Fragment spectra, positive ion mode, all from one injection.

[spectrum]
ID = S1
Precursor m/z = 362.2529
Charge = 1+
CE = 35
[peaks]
m=251.199 h=100 [C16H27O2+ (loss of C2H9NO4)]
m=76.039 h=94 [C2H6NO2+]
m=326.232 h=66 [C18H32NO4+ (loss of 2 H2O)]
m=95.085 h=58 [C7H11+]
m=109.101 h=58 [C8H13+]
m=81.069 h=42 [C6H9+]
m=308.221 h=42 [C18H30NO3+ (loss of 3 H2O)]
m=233.189 h=39 [C16H25O+ (loss of C2H11NO5)]
m=123.116 h=27 [C9H15+]
m=67.054 h=25 [C5H7+]
Result: Likely formula C18H35NO6 ([M+H]+, ion C18H36NO6+). Estimated probability 0.96. It comes off at 3.0 min.
Possible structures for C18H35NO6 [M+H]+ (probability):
- 0.16 O=C(O)CNC(=O)CCCCCCCC(O)C(O)CCCCCCO (in silico)
- 0.84 none of these

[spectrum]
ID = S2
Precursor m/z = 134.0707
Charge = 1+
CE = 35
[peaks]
m=134.071 h=100 [C7H8N3+ precursor]
m=93.044 h=20 [C5H5N2+ (loss of C2H3N)]
m=108.845 h=2
m=79.054 h=2 [C6H7+ (loss of CHN3)]
m=62.008 h=2
m=56.049 h=2 [C3H6N+ (loss of C4H2N2)]
m=128.064 h=2
Result: Composition C7H8N3+; not identified further. Estimated probability 0.96. It comes off at 3.0 min.

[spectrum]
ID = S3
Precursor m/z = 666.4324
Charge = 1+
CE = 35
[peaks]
m=184.073 h=100 [C5H15NO4P+]
m=666.432 h=26 [C33H65NO10P+ precursor]
m=86.096 h=9 [C5H12N+]
m=124.999 h=5 [C2H6O4P+]
Result: Lipid PC 25:1;O2 (C33H64NO10P, [M+H]+); chains and positions are not fixed. Estimated probability 0.94. It comes off at 3.0 min.

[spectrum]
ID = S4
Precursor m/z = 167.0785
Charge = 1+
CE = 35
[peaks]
m=107.060 h=100 [C6H7N2+ (loss of H5NaO2)]
m=167.079 h=50 [C6H12N2NaO2+ precursor]
m=84.959 h=22
m=125.070 h=17 [C6H9N2O+ (loss of H3NaO)]
m=80.049 h=8 [C5H6N+ (loss of CH6NNaO2)]
m=68.049 h=7 [C4H6N+ (loss of C2H6NNaO2)]
m=56.965 h=6
m=59.925 h=6
m=122.932 h=6
m=116.873 h=6
Result: Likely formula C6H12N2O2 ([M+Na]+, ion C6H12N2NaO2+). Class: Carboxylic acids and derivatives. This ion alone may not settle the call. Estimated probability 0.91. It comes off at 3.0 min.

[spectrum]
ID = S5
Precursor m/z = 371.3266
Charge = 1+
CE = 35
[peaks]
m=268.262 h=100 [C17H34NO+ (loss of C4H9NO2)]
Result: Composition C21H43N2O3+; not identified further. Estimated probability 1.00. It comes off at 3.0 min.

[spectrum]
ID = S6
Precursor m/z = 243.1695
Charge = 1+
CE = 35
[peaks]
m=70.065 h=100 [C4H8N+ (loss of C8H15NO3)]
m=86.096 h=47 [C5H12N+ (loss of C7H11NO3)]
m=84.044 h=34 [C4H6NO+ (loss of C8H17NO2)]
m=132.101 h=12 [C6H14NO2+ (loss of C6H9NO)]
m=86.060 h=11 [C4H8NO+ (loss of C8H15NO2)]
m=243.169 h=9 [C12H23N2O3+ precursor]
m=197.128 h=9 [C10H17N2O2+ (loss of C2H6O)]
Result: Likely formula C12H22N2O3 ([M+H]+, ion C12H23N2O3+). Estimated probability 0.93. It comes off at 3.0 min.

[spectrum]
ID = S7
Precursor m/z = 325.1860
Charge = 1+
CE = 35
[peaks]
m=129.102 h=100 [C6H13N2O+ (loss of C9H12N2O3)]
m=98.060 h=42 [C5H8NO+]
m=72.080 h=34 [C4H10N+]
m=126.054 h=24 [C6H8NO2+ (loss of C9H17N3O2)]
m=197.091 h=22 [C9H13N2O3+ (loss of C6H12N2O)]
m=169.096 h=19 [C8H13N2O2+ (loss of C7H12N2O2)]
m=254.113 h=12 [C11H16N3O4+ (loss of C4H9N)]
m=70.065 h=11 [C4H8N+]
m=179.081 h=8 [C9H11N2O2+ (loss of C6H14N2O2)]
m=210.123 h=7 [C10H16N3O2+ (loss of C5H9NO2)]
Result: Likely formula C15H24N4O4 ([M+H]+, ion C15H25N4O4+). Estimated probability 0.94. It comes off at 3.1 min.
Possible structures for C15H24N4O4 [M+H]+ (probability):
- 0.16 CC(NC(=O)C1CCCN1C=O)C(=O)NCC(=O)N1CCCC1 (in silico)
- 0.84 none of these

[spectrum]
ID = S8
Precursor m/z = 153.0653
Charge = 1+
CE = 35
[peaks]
m=153.065 h=100 [C7H9N2O2+ precursor]
m=126.054 h=28 [C6H8NO2+ (loss of HCN)]
m=110.060 h=19 [C6H8NO+ (loss of HNCO)]
m=80.049 h=6 [C5H6N+ (loss of C2H3NO2)]
m=108.044 h=6 [C6H6NO+ (loss of CH3NO)]
m=96.044 h=5 [C5H6NO+ (loss of C2H3NO)]
m=122.023 h=5 [C6H4NO2+ (loss of CH5N)]
m=136.039 h=4 [C7H6NO2+ (loss of NH3)]
m=82.065 h=4 [C5H8N+ (loss of C2HNO2)]
m=84.044 h=3 [C4H6NO+ (loss of C3H3NO)]
Result: Composition C7H9N2O2+; not identified further. Estimated probability 1.00. It comes off at 3.1 min.

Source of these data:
Organism: Homo sapiens
Acquired on: Obitrap ID-X Tribrid
Method: HILIC, positive ESI, metabolomics
Clinical group: deceased body donor
Decomposition stage: Fresh
Time: 2-10 days (fresh, pre-placement)
Material: tibial bone
Study: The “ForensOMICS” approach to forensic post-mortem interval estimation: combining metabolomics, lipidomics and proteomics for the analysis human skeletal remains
